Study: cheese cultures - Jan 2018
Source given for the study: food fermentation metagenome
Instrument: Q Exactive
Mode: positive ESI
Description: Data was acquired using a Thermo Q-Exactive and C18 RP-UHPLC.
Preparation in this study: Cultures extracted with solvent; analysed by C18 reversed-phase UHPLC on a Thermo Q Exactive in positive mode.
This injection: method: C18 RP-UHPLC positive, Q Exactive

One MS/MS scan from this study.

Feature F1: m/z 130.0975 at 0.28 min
60.0560 (I=57) 70.0654 (I=100)[C4H8N+ loss of CH4N2O]
71.0494 (I=95)[C4H7O+ loss of CH5N3] 71.9295 (I=15)
88.0757 (I=15)[C4H10NO+ loss of CH2N2] 89.9399 (I=20)
97.0076 (I=24) 107.9504 (I=23)
125.9610 (I=28) 130.0974 (I=89)[C5H12N3O+ precursor]
-> Composition C5H12N3O+; not identified further. May be an in-source fragment.
